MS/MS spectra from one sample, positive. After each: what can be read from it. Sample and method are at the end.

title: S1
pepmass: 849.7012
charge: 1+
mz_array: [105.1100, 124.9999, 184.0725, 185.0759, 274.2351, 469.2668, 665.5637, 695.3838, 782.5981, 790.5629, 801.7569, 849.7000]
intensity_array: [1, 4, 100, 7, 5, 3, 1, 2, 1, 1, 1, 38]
ion: [null, "C2H6O4P+", "C5H15NO4P+", null, null, null, null, null, null, null, null, "C47H98N2O8P+ (precursor)"]
Annotation: Composition C47H98N2O8P+; not identified further. Likely class: Glycerophospholipids. Confidence 0.98. It comes off at 8.9 min.

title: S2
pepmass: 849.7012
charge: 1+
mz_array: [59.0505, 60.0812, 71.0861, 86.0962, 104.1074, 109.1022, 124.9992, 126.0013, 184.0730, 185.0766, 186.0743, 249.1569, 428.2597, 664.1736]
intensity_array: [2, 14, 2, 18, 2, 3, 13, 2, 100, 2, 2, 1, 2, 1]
ion: [null, "C3H10N+", null, "C5H12N+", null, null, "C2H6O4P+", null, "C5H15NO4P+", null, null, null, null, null]
Annotation: Composition C47H98N2O8P+; not identified further. Confidence 0.98. It comes off at 8.9 min.

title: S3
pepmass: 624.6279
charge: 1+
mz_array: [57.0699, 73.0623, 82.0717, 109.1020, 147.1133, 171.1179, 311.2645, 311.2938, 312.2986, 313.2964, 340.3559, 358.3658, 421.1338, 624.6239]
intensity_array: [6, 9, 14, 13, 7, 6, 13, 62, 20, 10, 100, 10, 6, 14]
ion: ["C4H9+", null, null, "C8H13+", null, null, null, "C20H39O2+", null, null, "C22H46NO+", "C22H48NO2+", null, "C40H82NO3+ (precursor)"]
Annotation: Ion C40H82NO3+, likely [M+H]+ of C40H81NO3; structure open. Likely class: Fatty Acyls. Confidence 0.91. It comes off at 8.9 min.
Chance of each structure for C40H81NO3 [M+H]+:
- 2-[2-hydroxyethyl(octadecyl)amino]ethyl octadecanoate, CCCCCCCCCCCCCCCCCCN(CCO)CCOC(=O)CCCCCCCCCCCCCCCCC: 0.53
- not listed: 0.47

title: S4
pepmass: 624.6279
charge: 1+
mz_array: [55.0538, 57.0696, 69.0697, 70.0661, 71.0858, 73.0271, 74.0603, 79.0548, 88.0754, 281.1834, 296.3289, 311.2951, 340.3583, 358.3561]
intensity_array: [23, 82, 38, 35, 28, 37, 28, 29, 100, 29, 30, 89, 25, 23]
ion: ["C4H7+", "C4H9+", "C5H9+", "C4H8N+", "C5H11+", null, "C3H8NO+", "C6H7+", "C4H10NO+", null, "C20H42N+", "C20H39O2+", "C22H46NO+", null]
Annotation: Composition C40H82NO3+; not identified further. Likely class: Fatty Acyls. Confidence 0.99. It comes off at 8.9 min.
Chance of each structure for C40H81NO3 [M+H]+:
- 2-[2-hydroxyethyl(octadecyl)amino]ethyl octadecanoate, CCCCCCCCCCCCCCCCCCN(CCO)CCOC(=O)CCCCCCCCCCCCCCCCC: 0.45
- not listed: 0.55

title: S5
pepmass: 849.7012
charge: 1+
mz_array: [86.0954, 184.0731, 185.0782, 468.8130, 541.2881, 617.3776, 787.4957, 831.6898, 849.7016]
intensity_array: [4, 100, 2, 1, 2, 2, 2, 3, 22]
ion: ["C5H12N+", "C5H15NO4P+", null, null, null, null, null, null, "C47H98N2O8P+ (precursor)"]
Annotation: Composition C47H98N2O8P+; not identified further. Likely class: Glycerophospholipids. Confidence 0.98. It comes off at 8.9 min.

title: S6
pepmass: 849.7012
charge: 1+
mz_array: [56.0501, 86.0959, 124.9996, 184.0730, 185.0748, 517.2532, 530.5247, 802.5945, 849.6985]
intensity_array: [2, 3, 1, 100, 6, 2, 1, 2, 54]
ion: [null, null, null, "C5H15NO4P+", null, null, null, null, "C47H98N2O8P+ (precursor)"]
Annotation: Composition C47H98N2O8P+; not identified further. Likely class: Glycerophospholipids. Confidence 0.98. It comes off at 9.0 min.

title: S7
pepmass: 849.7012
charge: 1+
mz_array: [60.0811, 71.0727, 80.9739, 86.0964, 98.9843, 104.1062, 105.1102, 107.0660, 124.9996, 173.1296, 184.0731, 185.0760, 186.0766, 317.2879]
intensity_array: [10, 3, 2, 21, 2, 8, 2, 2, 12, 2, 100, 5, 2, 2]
ion: ["C3H10N+", null, null, "C5H12N+", null, "C5H14NO+", null, null, "C2H6O4P+", null, "C5H15NO4P+", null, null, null]
Annotation: Composition C47H98N2O8P+; not identified further. Likely class: Glycerophospholipids. Confidence 0.98. It comes off at 9.1 min.

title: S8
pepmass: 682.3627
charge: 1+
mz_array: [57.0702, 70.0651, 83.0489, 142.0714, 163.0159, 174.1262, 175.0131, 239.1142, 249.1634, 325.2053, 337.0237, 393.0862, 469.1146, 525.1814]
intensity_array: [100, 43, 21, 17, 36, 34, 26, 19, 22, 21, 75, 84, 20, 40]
ion: ["C4H9+", "C4H8N+", "C5H7O+", null, null, null, null, "C10H15N4O3+", null, "C21H26FN2+", null, null, "C23H14FN8O3+", "C27H22FN8O3+"]
Annotation: Level 4: C37H44FN9O3 | [M+H]+. It comes off at 9.2 min.

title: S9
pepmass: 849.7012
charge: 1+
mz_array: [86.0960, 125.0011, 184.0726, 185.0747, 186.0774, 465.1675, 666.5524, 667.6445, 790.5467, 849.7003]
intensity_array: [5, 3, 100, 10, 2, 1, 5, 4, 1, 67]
ion: ["C5H12N+", null, "C5H15NO4P+", null, null, null, null, null, null, "C47H98N2O8P+ (precursor)"]
Annotation: Composition C47H98N2O8P+; not identified further. Likely class: Glycerophospholipids. Confidence 0.98. It comes off at 9.2 min.

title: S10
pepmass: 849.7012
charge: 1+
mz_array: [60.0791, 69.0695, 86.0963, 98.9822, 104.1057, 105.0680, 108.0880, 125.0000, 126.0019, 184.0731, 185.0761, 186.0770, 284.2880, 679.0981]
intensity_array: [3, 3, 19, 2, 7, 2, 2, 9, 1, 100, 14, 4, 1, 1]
ion: [null, null, "C5H12N+", null, null, null, null, "C2H6O4P+", null, "C5H15NO4P+", null, null, null, null]
Annotation: Composition C47H98N2O8P+; not identified further. Likely class: Glycerophospholipids. Confidence 0.98. It comes off at 9.2 min.

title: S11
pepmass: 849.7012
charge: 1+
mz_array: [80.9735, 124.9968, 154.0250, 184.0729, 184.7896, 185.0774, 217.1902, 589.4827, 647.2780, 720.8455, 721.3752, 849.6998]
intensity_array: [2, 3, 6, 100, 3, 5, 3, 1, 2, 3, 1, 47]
ion: [null, null, null, "C5H15NO4P+", null, null, null, null, null, null, null, "C47H98N2O8P+ (precursor)"]
Annotation: Composition C47H98N2O8P+; not identified further. Likely class: Glycerophospholipids. Confidence 0.98. It comes off at 9.3 min.

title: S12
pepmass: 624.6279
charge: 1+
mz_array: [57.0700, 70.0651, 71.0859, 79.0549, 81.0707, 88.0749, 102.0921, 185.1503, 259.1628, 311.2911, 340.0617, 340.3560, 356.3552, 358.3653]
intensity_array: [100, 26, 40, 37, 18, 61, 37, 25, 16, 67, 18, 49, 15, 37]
ion: ["C4H9+", "C4H8N+", "C5H11+", "C6H7+", "C6H9+", "C4H10NO+", "C5H12NO+", null, null, null, null, "C22H46NO+", null, "C22H48NO2+"]
Annotation: Composition C40H82NO3+; not identified further. Likely class: Fatty Acyls. Confidence 0.99. It comes off at 9.3 min.
Chance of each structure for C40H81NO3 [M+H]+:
- 2-[2-hydroxyethyl(octadecyl)amino]ethyl octadecanoate, CCCCCCCCCCCCCCCCCCN(CCO)CCOC(=O)CCCCCCCCCCCCCCCCC: 0.45
- not listed: 0.55

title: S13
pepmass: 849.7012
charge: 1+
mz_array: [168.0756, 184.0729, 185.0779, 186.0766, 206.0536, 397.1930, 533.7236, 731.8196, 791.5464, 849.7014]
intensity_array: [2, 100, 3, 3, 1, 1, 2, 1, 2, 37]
ion: [null, "C5H15NO4P+", null, null, null, null, null, null, null, "C47H98N2O8P+ (precursor)"]
Annotation: Composition C47H98N2O8P+; not identified further. Likely class: Glycerophospholipids. Confidence 0.98. It comes off at 9.3 min.

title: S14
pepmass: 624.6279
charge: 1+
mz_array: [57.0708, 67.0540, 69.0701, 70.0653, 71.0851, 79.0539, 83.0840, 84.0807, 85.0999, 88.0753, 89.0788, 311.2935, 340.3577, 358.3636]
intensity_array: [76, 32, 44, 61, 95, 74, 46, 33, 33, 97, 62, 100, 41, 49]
ion: ["C4H9+", "C5H7+", "C5H9+", "C4H8N+", "C5H11+", "C6H7+", null, "C5H10N+", null, "C4H10NO+", null, "C20H39O2+", "C22H46NO+", null]
Annotation: Composition C40H82NO3+; not identified further. Likely class: Fatty Acyls. Confidence 0.99. It comes off at 9.3 min.
Chance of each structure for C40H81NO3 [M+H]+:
- 2-[2-hydroxyethyl(octadecyl)amino]ethyl octadecanoate, CCCCCCCCCCCCCCCCCCN(CCO)CCOC(=O)CCCCCCCCCCCCCCCCC: 0.45
- not listed: 0.55

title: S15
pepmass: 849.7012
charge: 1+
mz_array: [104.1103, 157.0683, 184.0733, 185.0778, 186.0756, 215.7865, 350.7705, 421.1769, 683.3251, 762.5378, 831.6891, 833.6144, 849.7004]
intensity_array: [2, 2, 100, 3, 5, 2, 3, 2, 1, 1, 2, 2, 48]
ion: [null, null, "C5H15NO4P+", null, null, null, null, null, null, null, null, null, "C47H98N2O8P+ (precursor)"]
Annotation: Composition C47H98N2O8P+; not identified further. Likely class: Glycerophospholipids. Confidence 0.98. It comes off at 9.3 min.

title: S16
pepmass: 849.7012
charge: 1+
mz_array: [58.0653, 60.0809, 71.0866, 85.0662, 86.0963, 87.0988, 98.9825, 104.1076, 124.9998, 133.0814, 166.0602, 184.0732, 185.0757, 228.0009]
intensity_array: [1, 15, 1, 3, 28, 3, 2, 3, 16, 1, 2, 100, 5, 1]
ion: [null, "C3H10N+", null, null, "C5H12N+", null, null, null, "C2H6O4P+", null, null, "C5H15NO4P+", null, null]
Annotation: Composition C47H98N2O8P+; not identified further. Likely class: Glycerophospholipids. Confidence 0.98. It comes off at 9.3 min.

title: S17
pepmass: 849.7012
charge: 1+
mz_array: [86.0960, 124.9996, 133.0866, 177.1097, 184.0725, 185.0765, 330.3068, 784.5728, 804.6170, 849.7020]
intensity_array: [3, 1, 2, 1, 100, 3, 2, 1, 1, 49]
ion: [null, null, null, null, "C5H15NO4P+", null, null, null, null, "C47H98N2O8P+ (precursor)"]
Annotation: Composition C47H98N2O8P+; not identified further. Confidence 0.98. It comes off at 9.3 min.

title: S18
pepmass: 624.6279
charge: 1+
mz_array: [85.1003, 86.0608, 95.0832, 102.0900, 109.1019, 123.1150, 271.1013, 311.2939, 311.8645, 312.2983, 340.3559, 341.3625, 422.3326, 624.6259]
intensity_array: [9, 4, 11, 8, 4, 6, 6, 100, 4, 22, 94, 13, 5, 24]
ion: ["C6H13+", "C4H8NO+", null, null, null, null, null, "C20H39O2+", null, null, "C22H46NO+", null, null, "C40H82NO3+ (precursor)"]
Annotation: Ion C40H82NO3+, likely [M+H]+ of C40H81NO3; structure open. Likely class: Fatty Acyls. Confidence 0.93. It comes off at 9.3 min.
Chance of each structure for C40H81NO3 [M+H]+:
- 2-[2-hydroxyethyl(octadecyl)amino]ethyl octadecanoate, CCCCCCCCCCCCCCCCCCN(CCO)CCOC(=O)CCCCCCCCCCCCCCCCC: 0.54
- not listed: 0.46

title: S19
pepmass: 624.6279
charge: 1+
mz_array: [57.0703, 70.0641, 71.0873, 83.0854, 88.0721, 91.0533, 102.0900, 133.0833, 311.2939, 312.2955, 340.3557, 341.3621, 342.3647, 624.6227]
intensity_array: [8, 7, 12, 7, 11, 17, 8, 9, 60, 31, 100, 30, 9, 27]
ion: ["C4H9+", "C4H8N+", null, "C6H11+", null, "C7H7+", null, null, "C20H39O2+", null, "C22H46NO+", null, null, "C40H82NO3+ (precursor)"]
Annotation: Ion C40H82NO3+, likely [M+H]+ of C40H81NO3; structure open. Likely class: Fatty Acyls. Confidence 0.94. It comes off at 9.4 min.
Chance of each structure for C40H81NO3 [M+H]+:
- 2-[2-hydroxyethyl(octadecyl)amino]ethyl octadecanoate, CCCCCCCCCCCCCCCCCCN(CCO)CCOC(=O)CCCCCCCCCCCCCCCCC: 0.54
- not listed: 0.46

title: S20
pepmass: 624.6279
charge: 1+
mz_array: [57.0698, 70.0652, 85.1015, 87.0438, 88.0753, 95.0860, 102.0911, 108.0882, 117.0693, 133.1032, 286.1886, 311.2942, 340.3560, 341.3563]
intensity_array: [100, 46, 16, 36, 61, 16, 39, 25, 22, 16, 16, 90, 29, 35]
ion: ["C4H9+", "C4H8N+", "C6H13+", "C4H7O2+", "C4H10NO+", "C7H11+", "C5H12NO+", null, "C9H9+", null, null, "C20H39O2+", "C22H46NO+", null]
Annotation: Composition C40H82NO3+; not identified further. Likely class: Fatty Acyls. Confidence 0.99. It comes off at 9.4 min.
Chance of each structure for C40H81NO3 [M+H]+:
- 2-[2-hydroxyethyl(octadecyl)amino]ethyl octadecanoate, CCCCCCCCCCCCCCCCCCN(CCO)CCOC(=O)CCCCCCCCCCCCCCCCC: 0.45
- not listed: 0.55

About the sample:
Organism: Tolypocladium inflatum
Acquired on: 6545 Q-TOF LC/MS
Preparation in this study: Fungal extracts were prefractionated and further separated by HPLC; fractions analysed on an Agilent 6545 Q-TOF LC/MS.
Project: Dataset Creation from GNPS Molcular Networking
